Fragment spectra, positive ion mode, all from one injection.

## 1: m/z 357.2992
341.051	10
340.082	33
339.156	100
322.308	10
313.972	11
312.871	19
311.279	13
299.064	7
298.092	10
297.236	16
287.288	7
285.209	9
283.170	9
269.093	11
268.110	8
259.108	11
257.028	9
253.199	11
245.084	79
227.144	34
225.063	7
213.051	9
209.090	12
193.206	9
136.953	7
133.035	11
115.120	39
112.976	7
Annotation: Not annotated. Elutes at 1.9 min.

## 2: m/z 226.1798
226.179	100	C13H24NO2+ (precursor)
209.153	3	C13H21O2+
208.169	31	C13H22NO+
198.184	13	C12H24NO+
191.142	1	C13H19O+
190.158	2	C13H20N+
181.158	8	C12H21O+
180.174	24	C12H22N+
173.132	4	C13H17+
163.148	15	C12H19+
138.127	1
128.107	1
124.112	1	C8H14N+
123.117	1
121.101	2	C9H13+
114.091	2	C6H12NO+
111.080	1	C7H11O+
107.085	3	C8H11+
97.101	2	C7H13+
95.085	3	C7H11+
Annotation: Composition C13H24NO2+; not identified further. Elutes at 3.9 min.

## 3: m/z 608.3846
221.137	3
177.111	24	C8H17O4+ (piece *CCOCCOCCOCCO)
175.096	4
133.085	100	C6H13O3+ (piece *CCOCCOCCO)
131.070	5	C6H11O3+
Annotation: [M+NH4]+ of C26H54O14: HO-PEG13-OH, OCCOCCOCCOCCOCCOCCOCCOCCOCCOCCOCCOCCOCCO. Likely class: Organooxygen compounds. Elutes at 3.7 min.
Possible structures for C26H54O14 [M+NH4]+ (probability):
HO-PEG13-OH, OCCOCCOCCOCCOCCOCCOCCOCCOCCOCCOCCOCCOCCO (93%)
none of these (7%)

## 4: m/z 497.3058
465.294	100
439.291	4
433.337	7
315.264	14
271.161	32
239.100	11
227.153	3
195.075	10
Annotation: Unassigned. Elutes at 4.8 min.

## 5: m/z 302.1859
302.186	65	C17H24N3O2+ (precursor)
275.175	100	C16H23N2O2+
260.151	6
219.112	5	C12H15N2O2+
218.128	12	C12H16N3O+
Annotation: Likely formula C17H23N3O2 ([M+H]+, ion C17H24N3O2+). Elutes at 8.0 min.

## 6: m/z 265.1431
265.141	24	C15H21O4+ (precursor)
247.168	6
247.132	10	C15H19O3+
247.096	4
233.150	13
219.137	7	C14H19O2+
207.137	5	C13H19O2+
205.122	4	C13H17O2+
195.098	5
181.085	3
163.073	7
149.059	100	C9H9O2+
137.096	5	C9H13O+
137.059	4	C8H9O2+
123.080	4	C8H11O+
121.028	4	C7H5O2+
119.049	3
Annotation: Likely formula C15H20O4 ([M+H]+, ion C15H21O4+). Elutes at 5.5 min.

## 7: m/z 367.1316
367.131	4	C17H23N2O5S+ (precursor)
335.105	29	C16H19N2O4S+
317.095	5	C16H17N2O3S+
234.057	8	C12H12NO2S+
232.063	6	C9H14NO4S+
220.042	18	C11H10NO2S+
217.063	45
208.096	8	C11H14NO3+
203.081	5	C11H11N2O2+
200.037	5	C8H10NO3S+
176.070	7	C10H10NO2+
160.042	100	C6H10NO2S+
116.070	7	C5H10NO2+
114.037	6	C5H8NS+
91.054	3
90.055	9	C3H8NO2+
Annotation: Likely formula C17H22N2O5S ([M+H]+, ion C17H23N2O5S+). Likely class: Carboxylic acids and derivatives. Elutes at 2.8 min.
Possible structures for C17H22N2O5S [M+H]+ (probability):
COC(=O)C(NC(=O)Cc1ccccc1)C1NC(C(=O)O)C(C)(C)S1 (62%)
none of these (38%)

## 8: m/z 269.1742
269.174	66	C15H25O4+ (precursor)
251.164	37	C15H23O3+
233.153	25	C15H21O2+
223.169	10	C14H23O2+
209.153	100	C13H21O2+
207.138	11	C13H19O2+
205.158	23	C14H21O+
191.143	13	C13H19O+
187.148	8	C14H19+
181.158	16	C12H21O+
181.086	14	C10H13O3+
167.106	10	C10H15O2+
167.070	13	C9H11O3+
165.163	78	C12H21+
163.148	42	C12H19+
153.091	25	C9H13O2+
151.148	17	C11H19+
139.075	20	C8H11O2+
137.096	10	C9H13O+
137.065	13
136.062	14
135.117	9	C10H15+
135.080	10	C9H11O+
123.117	32	C9H15+
121.101	11	C9H13+
109.101	43	C8H13+
107.085	11	C8H11+
95.085	24	C7H11+
Annotation: Composition C15H25O4+; not identified further. Elutes at 2.8 min.

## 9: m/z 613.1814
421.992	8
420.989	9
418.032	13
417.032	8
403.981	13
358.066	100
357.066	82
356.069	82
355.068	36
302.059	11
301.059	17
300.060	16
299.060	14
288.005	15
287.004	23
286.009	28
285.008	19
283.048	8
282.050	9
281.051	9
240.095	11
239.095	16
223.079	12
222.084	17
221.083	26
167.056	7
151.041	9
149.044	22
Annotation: No confident match or formula. Elutes at 0.6 min.

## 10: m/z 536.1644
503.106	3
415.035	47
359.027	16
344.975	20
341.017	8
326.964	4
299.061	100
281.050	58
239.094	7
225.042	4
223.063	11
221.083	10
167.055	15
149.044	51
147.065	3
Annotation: No annotation. Elutes at 1.1 min.

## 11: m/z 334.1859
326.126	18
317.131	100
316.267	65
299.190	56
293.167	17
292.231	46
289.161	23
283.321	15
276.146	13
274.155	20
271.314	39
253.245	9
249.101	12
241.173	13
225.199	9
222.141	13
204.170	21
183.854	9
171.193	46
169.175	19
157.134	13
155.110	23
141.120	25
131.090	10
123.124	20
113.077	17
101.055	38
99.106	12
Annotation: Not annotated. Elutes at 1.4 min.

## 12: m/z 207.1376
207.137	100	C13H19O2+ (precursor)
189.127	4	C13H17O+
189.090	2
179.142	1	C12H19O+
179.106	2	C11H15O2+
177.090	1	C11H13O2+
165.127	1	C11H17O+
165.090	3	C10H13O2+
163.111	2	C11H15O+
161.132	1	C12H17+
161.096	4	C11H13O+
151.111	1	C10H15O+
151.075	5	C9H11O2+
149.096	6	C10H13O+
149.059	12	C9H9O2+
147.117	1	C11H15+
147.080	1	C10H11O+
137.096	1	C9H13O+
135.080	3	C9H11O+
133.101	1	C10H13+
133.064	1	C9H9O+
123.080	2	C8H11O+
121.065	1	C8H9O+
119.085	1	C9H11+
95.049	1	C6H7O+
Annotation: Composition C13H19O2+; not identified further. Elutes at 6.1 min.

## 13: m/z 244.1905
244.191	78	C13H26NO3+ (precursor)
230.102	5
227.182	13
227.127	15
227.090	10
226.179	100	C13H24NO2+
212.164	12	C12H22NO2+
212.091	5
209.116	21
208.168	23	C13H22NO+
198.185	12	C12H24NO+
194.153	13	C12H20NO+
191.106	8
184.096	11
181.157	5	C12H21O+
181.122	6	C11H17O2+
180.174	13	C12H22N+
163.148	8	C12H19+
130.086	19	C6H12NO2+
123.117	7	C9H15+
123.080	6	C8H11O+
121.101	6	C9H13+
115.039	41	C5H7O3+
114.091	4	C6H12NO+
112.075	6	C6H10NO+
111.080	5	C7H11O+
102.091	12	C5H12NO+
99.044	6	C5H7O2+
Annotation: Likely formula C13H25NO3 ([M+H]+, ion C13H26NO3+). Elutes at 4.6 min.

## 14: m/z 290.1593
273.132	12	C13H21O6+
255.122	8	C13H19O5+
247.785	4
239.823	3
237.110	6
227.127	39	C12H19O4+
209.117	6	C12H17O3+
185.116	19	C10H17O3+
169.826	4
169.085	100	C9H13O3+
167.106	21	C10H15O2+
139.111	12	C9H15O+
127.075	26	C7H11O2+
121.102	7	C9H13+
111.043	10	C6H7O2+
101.059	15	C5H9O2+
90.928	3
Annotation: Likely formula C13H20O6 ([M+NH4]+, ion C13H24NO6+). Elutes at 1.8 min.
Possible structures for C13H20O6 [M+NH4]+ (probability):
6,8-dioxotridecanedioic acid, O=C(O)CCCCC(=O)CC(=O)CCCCC(=O)O (5%)
CCC1CC(=O)OC(C)CC(=O)OC(C)CC(=O)O1 (3%)
CC(C)(CC(=O)CC(=O)CC(C)(C)C(=O)O)C(=O)O (in silico) (3%)
none of these (89%)

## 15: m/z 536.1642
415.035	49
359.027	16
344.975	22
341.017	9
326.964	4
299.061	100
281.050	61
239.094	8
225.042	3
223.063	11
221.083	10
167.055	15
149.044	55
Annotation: No confident match or formula. Elutes at 2.1 min.

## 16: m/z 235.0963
235.095	23	C13H15O4+ (precursor)
217.158	8
217.122	27
217.085	100	C13H13O3+
207.101	6	C12H15O3+
193.158	5
193.122	8
193.085	4
189.163	7
189.128	9
189.090	22	C12H13O2+
189.054	6	C11H9O3+
179.106	6	C11H15O2+
179.070	5	C10H11O3+
177.127	8
177.090	5	C11H13O2+
175.147	4
175.111	8
161.132	5
161.096	9	C11H13O+
161.059	12	C10H9O2+
149.059	5	C9H9O2+
135.080	4
123.080	4	C8H11O+
119.085	3
119.049	17	C8H7O+
113.060	7	C6H9O2+
Annotation: Likely formula C13H14O4 ([M+H]+, ion C13H15O4+). Elutes at 6.2 min.

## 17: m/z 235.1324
235.132	40	C14H19O3+ (precursor)
217.158	4
217.122	7	C14H17O2+
191.069	13	C11H11O3+
189.127	6	C13H17O+
175.111	10	C12H15O+
167.070	65	C9H11O3+
165.090	3
161.096	10	C11H13O+
149.059	9	C9H9O2+
135.080	14	C9H11O+
123.080	3
113.059	100	C6H9O2+
95.049	7	C6H7O+
Annotation: Composition C14H19O3+; not identified further. Elutes at 7.8 min.

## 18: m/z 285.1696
285.169	79	C15H25O5+ (precursor)
267.158	49	C15H23O4+
249.148	12	C15H21O3+
239.163	100	C14H23O3+
223.168	7	C14H23O2+
221.153	21	C14H21O2+
211.168	16	C13H23O2+
211.096	9	C11H15O4+
207.137	7	C13H19O2+
203.142	10	C14H19O+
197.080	22	C10H13O4+
183.065	22	C9H11O4+
179.070	9
175.147	13	C13H19+
169.085	11	C9H13O3+
165.090	21	C10H13O2+
165.054	7
155.070	11	C8H11O3+
153.091	7	C9H13O2+
151.148	25	C11H19+
151.075	26	C9H11O2+
137.059	21	C8H9O2+
123.080	9	C8H11O+
121.101	10	C9H13+
109.101	7	C8H13+
109.065	7	C7H9O+
107.085	11	C8H11+
95.085	8	C7H11+
Annotation: Likely formula C15H24O5 ([M+H]+, ion C15H25O5+). Elutes at 2.8 min.
Possible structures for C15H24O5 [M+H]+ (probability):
CCCCC(C)CCCC1=C(O)C(CC(=O)O)OC1=O (10%)
none of these (90%)

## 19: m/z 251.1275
251.125	6	C14H19O4+ (precursor)
233.117	100	C14H17O3+
205.122	63	C13H17O2+
149.059	41	C9H9O2+
Annotation: Likely formula C14H18O4 ([M+H]+, ion C14H19O4+). Likely class: Organooxygen compounds. Elutes at 4.0 min.
Possible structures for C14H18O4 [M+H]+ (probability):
5-(4-ethoxyphenyl)-3-methyl-5-oxopentanoic acid, CCOc1ccc(C(=O)CC(C)CC(=O)O)cc1 (22%)
6-(4-ethoxyphenyl)-6-oxohexanoic acid, CCOc1ccc(C(=O)CCCCC(=O)O)cc1 (17%)
none of these (61%)

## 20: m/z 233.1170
233.117	48	C14H17O3+ (precursor)
205.122	100	C13H17O2+
149.059	82	C9H9O2+
121.028	4	C7H5O2+
Annotation: Composition C14H17O3+; not identified further. Likely class: Organooxygen compounds. Elutes at 4.0 min.

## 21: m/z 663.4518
551.326	21	C34H48O4P+
495.263	100	C30H40O4P+
439.201	43	C26H32O4P+
383.138	7	C22H24O4P+
Annotation: Neutral formula C42H63O4P ([M+H]+); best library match Tris(2,4-di-tert-butylphenyl)phosphate, SMILES CC(C)(C)c1ccc(OP(=O)(Oc2ccc(C(C)(C)C)cc2C(C)(C)C)Oc2ccc(C(C)(C)C)cc2C(C)(C)C)c(C(C)(C)C)c1. Elutes at 0.4 min.

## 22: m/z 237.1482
237.148	23	C14H21O3+ (precursor)
219.175	8
219.137	100	C14H19O2+
163.148	14	C12H19+
149.059	57	C9H9O2+
123.117	3
121.101	4
121.028	3
115.075	11	C6H11O2+
109.101	4	C8H13+
Annotation: Composition C14H21O3+; not identified further. Likely class: Organooxygen compounds. Elutes at 7.0 min.

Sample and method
Species: Homo sapiens
Mass spectrometer: LTQ Orbitrap Velos
Material: primary lung fibroblasts
Method: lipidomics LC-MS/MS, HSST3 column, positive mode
Time: 0 h
Treatment: mock infection (control)
Dataset: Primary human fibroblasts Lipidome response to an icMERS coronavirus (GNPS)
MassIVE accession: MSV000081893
